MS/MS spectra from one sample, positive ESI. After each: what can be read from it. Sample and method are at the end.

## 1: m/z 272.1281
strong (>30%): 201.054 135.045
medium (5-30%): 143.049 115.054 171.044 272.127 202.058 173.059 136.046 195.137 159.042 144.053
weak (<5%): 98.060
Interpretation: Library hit: Piperyline; C16H17NO3; [M+H]+; O=C(C=CC=Cc1ccc2c(c1)OCO2)N1CCCC1. Class: Organoheterocyclic compounds / Benzodioxoles. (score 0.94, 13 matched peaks). Elutes at 5.2 min.
Annotated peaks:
98.060 C5H8NO+ (*C(=O)N1CCCC1)
115.054 C9H7+
135.045 C8H7O2+
143.049 C10H7O+
171.044 C11H7O2+
173.059 C11H9O2+ (*C=CC=Cc1ccc2c(c1)OCO2)
201.054 C12H9O3+ (*C(=O)C=CC=Cc1ccc2c(c1)OCO2)
272.127 precursor

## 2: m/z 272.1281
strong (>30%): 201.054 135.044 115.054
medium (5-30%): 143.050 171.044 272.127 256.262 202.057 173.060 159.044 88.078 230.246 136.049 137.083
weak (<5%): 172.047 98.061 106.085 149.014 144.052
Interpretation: Neutral formula C16H17NO3 ([M+H]+); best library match Piperyline, SMILES O=C(C=CC=Cc1ccc2c(c1)OCO2)N1CCCC1. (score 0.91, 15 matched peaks). Elutes at 5.4 min.
Annotated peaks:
115.054 C9H7+
135.044 C8H7O2+
143.050 C10H7O+
159.044 C10H7O2+
171.044 C11H7O2+
173.060 C11H9O2+ (*C=CC=Cc1ccc2c(c1)OCO2)
201.054 C12H9O3+ (*C(=O)C=CC=Cc1ccc2c(c1)OCO2)
272.127 precursor

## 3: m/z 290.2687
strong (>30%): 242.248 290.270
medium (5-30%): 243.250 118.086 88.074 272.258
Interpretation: Ion C16H36NO3+, likely [M+H]+ of C16H35NO3; structure open. Class: Organonitrogen compounds. Confidence 0.81. Elutes at 5.5 min.
Annotated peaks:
118.086 C5H12NO2+
242.248 C15H32NO+ loss of CH4O2
272.258 C16H34NO2+ loss of H2O
290.270 precursor
Chance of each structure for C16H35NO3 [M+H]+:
0.46 N,N-bis(2-hydroxyethyl)dodecan-1-amine oxide, CCCCCCCCCCCC[N+]([O-])(CCO)CCO
0.54 other

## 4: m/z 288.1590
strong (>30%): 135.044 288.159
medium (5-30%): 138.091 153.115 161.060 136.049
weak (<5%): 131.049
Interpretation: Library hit: Piperanine; C17H21NO3; [M+H]+; O=C(C=CCCc1ccc2c(c1)OCO2)N1CCCCC1. Stereochemistry is not determined. Compound class: Benzodioxoles. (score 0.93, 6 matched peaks). Elutes at 5.6 min.
Annotated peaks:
131.049 C9H7O+
135.044 C8H7O2+ methylenedioxybenzyl or methoxybenzoyl
138.091 C8H12NO+ (*C=CC(=O)N1CCCCC1)
161.060 C10H9O2+
288.159 precursor

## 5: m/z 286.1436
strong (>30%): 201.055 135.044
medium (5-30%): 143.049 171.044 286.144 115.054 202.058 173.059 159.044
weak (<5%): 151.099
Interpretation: [M+H]+ of Piperine (C17H19NO3); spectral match. O=C(C=CC=Cc1ccc2c(c1)OCO2)N1CCCCC1 A positional isomer or stereoisomer could give the same spectrum. Class: Alkaloids and derivatives. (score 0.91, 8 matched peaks). Elutes at 5.7 min.
Annotated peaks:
115.054 C9H7+
135.044 C8H7O2+
143.049 C10H7O+
159.044 C10H7O2+
171.044 C11H7O2+
173.059 C11H9O2+ (*C=CC=Cc1ccc2c(c1)OCO2)
201.055 C12H9O3+ (*C(=O)C=CC=Cc1ccc2c(c1)OCO2)
286.144 precursor

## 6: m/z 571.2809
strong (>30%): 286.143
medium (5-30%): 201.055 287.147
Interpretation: Ion formula C34H39N2O6+; adduct and structure open. Class: Benzodioxoles. Confidence 1.00. Elutes at 5.8 min.
Annotated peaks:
201.055 C12H9O3+
286.143 C17H20NO3+

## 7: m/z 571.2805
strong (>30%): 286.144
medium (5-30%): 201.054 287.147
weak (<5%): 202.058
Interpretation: Ion formula C34H39N2O6+; adduct and structure open. Class: Benzodioxoles. Confidence 1.00. Elutes at 5.8 min.
Annotated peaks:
201.054 C12H9O3+
286.144 C17H20NO3+

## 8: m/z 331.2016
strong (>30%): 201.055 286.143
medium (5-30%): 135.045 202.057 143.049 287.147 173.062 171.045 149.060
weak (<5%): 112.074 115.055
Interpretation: Ion C19H27N2O3+, likely [M+H]+ of C19H26N2O3; structure open. Class: Benzodioxoles. Confidence 0.99. Elutes at 5.8 min.
Annotated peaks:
115.055 C9H7+
135.045 C8H7O2+
143.049 C10H7O+
149.060 C9H9O2+
171.045 C11H7O2+
201.055 C12H9O3+
286.143 C17H20NO3+ loss of C2H7N

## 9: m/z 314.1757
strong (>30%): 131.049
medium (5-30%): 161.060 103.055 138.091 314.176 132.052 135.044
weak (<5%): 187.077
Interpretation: Ion formula C19H24NO3+; adduct and structure open. Class: Benzodioxoles. Confidence 1.00. Elutes at 6.2 min.
Annotated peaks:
103.055 C8H7+
131.049 C9H7O+
135.044 C8H7O2+
138.091 C8H12NO+
161.060 C10H9O2+
314.176 precursor

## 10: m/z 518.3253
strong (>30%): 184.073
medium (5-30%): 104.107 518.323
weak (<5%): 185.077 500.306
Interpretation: LPC 18:3, C26H48NO7P, [M+H]+; lysophosphatidylcholine by its class-specific fragments. Elutes at 6.2 min.
Annotated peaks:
104.107 C5H14NO+
184.073 C5H15NO4P+
518.323 precursor

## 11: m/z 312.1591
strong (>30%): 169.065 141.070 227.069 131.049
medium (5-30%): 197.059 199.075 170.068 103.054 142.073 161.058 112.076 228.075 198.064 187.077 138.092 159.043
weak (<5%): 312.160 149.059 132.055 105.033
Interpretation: Ion formula C19H22NO3+; adduct and structure open. Class: Benzodioxoles. Confidence 1.00. Elutes at 6.2 min.
Annotated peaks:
103.054 C8H7+
112.076 C6H10NO+
131.049 C9H7O+
141.070 C11H9+
149.059 C9H9O2+
169.065 C12H9O+
197.059 C13H9O2+
199.075 C13H11O2+
227.069 C14H11O3+ loss of C5H11N
312.160 precursor

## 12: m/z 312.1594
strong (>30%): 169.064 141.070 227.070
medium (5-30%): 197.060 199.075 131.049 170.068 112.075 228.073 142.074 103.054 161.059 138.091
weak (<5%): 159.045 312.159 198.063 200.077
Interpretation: Ion formula C19H22NO3+; adduct and structure open. Class: Benzodioxoles. Confidence 1.00. Elutes at 6.3 min.
Annotated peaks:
103.054 C8H7+
112.075 C6H10NO+
131.049 C9H7O+
138.091 C8H12NO+
141.070 C11H9+
161.059 C10H9O2+
169.064 C12H9O+
197.060 C13H9O2+
199.075 C13H11O2+
227.070 C14H11O3+ loss of C5H11N
312.159 precursor

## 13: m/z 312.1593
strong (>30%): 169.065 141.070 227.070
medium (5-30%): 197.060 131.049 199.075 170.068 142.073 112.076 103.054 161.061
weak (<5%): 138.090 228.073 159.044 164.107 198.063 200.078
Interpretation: Ion formula C19H22NO3+; adduct and structure open. Class: Benzodioxoles. Confidence 1.00. Elutes at 6.3 min.
Annotated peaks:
103.054 C8H7+
112.076 C6H10NO+
131.049 C9H7O+
138.090 C8H12NO+
141.070 C11H9+
159.044 C10H7O2+
164.107 C10H14NO+
169.065 C12H9O+
197.060 C13H9O2+
199.075 C13H11O2+
227.070 C14H11O3+ loss of C5H11N

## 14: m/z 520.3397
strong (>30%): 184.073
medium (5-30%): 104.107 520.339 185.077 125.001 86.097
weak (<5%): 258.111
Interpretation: LPC 18:2, C26H50NO7P, [M+H]+; lysophosphatidylcholine by its class-specific fragments. Elutes at 6.5 min.
Annotated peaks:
86.097 C5H12N+
104.107 C5H14NO+
125.001 C2H6O4P+
184.073 C5H15NO4P+
520.339 precursor

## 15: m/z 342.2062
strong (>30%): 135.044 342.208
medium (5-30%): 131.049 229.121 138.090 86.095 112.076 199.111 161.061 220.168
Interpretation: Level 3: C21H27NO3 | [M+H]+ | Pipernonaline or isomer | N1(C(=O)C=CCCCCC=Cc2ccc3c(c2)OCO3)CCCCC1. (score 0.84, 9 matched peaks). Elutes at 6.8 min.
Annotated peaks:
112.076 C6H10NO+
131.049 C9H7O+
135.044 C8H7O2+
138.090 C8H12NO+
199.111 C14H15O+
342.208 precursor

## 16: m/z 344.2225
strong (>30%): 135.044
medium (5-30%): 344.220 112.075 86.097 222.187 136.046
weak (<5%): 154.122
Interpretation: [M+H]+, C21H29NO3, O=C(CCCCCCC=Cc1ccc2c(c1)OCO2)N1CCCCC1, Piperolein B [level 2]. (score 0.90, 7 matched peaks). Elutes at 7.0 min.
Annotated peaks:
86.097 C5H12N+ (*N1CCCCC1)
112.075 C6H10NO+ (*C(=O)N1CCCCC1)
135.044 C8H7O2+
154.122 C9H16NO+ (*CCCC(=O)N1CCCCC1)
344.220 precursor

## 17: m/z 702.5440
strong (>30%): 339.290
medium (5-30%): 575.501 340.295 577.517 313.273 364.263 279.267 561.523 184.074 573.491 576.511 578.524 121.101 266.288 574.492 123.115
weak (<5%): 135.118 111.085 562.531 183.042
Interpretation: Ion formula C39H77NO7P+; adduct and structure open. Class: Glycerophospholipids. Confidence 0.96. Elutes at 9.3 min.
Annotated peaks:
121.101 C9H13+
183.042 C5H12O5P+
184.074 C5H15NO4P+
279.267 C19H35O+
313.273 C19H37O3+
339.290 C21H39O3+
364.263 C25H34NO+
561.523 C37H69O3+
562.531 C33H73NO3P+
575.501 C37H67O4+
576.511 C33H71NO4P+
577.517 C37H69O4+

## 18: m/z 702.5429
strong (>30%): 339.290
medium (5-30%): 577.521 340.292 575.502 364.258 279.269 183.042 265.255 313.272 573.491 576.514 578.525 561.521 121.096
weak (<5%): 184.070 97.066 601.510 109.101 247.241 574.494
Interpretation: Ion C39H77NO7P+, likely [M+H]+ of C39H76NO7P; structure open. Class: Glycerophospholipids. Confidence 0.92. Elutes at 9.4 min.
Annotated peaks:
183.042 C5H12O5P+
279.269 C19H35O+
339.290 C21H39O3+
575.502 C37H67O4+

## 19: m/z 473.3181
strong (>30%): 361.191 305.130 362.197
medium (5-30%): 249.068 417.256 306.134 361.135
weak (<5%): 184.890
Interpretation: Ion C29H46O3P+, likely [M+H]+ of C29H45O3P; structure open. Confidence 0.94. Elutes at 9.5 min.
Annotated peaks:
249.068 C13H14O3P+
305.130 C17H22O3P+
361.191 C21H30O3P+
417.256 C25H38O3P+ loss of C4H8
Chance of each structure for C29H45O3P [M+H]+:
0.25 CC(C)(C)c1ccc(OP(C)(=O)Oc2ccc(C(C)(C)C)cc2C(C)(C)C)c(C(C)(C)C)c1
0.14 bis(2,4-ditert-butylphenyl) methyl phosphite, COP(Oc1ccc(C(C)(C)C)cc1C(C)(C)C)Oc1ccc(C(C)(C)C)cc1C(C)(C)C
0.11 Cc1cc(C(C)(C)C)c(OP(O)Oc2ccc(C(C)(C)C)cc2C(C)(C)C)c(C(C)(C)C)c1
0.50 other

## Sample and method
Source given for the study: food metagenome
Instrument: maXis
Preparation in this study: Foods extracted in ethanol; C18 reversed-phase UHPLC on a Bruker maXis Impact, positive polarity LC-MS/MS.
Dose: 10x dilution
Extract: ethanol
Material: food
Method: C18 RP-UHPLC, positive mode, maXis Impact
Project: FOOD Project - Plate 1
Repository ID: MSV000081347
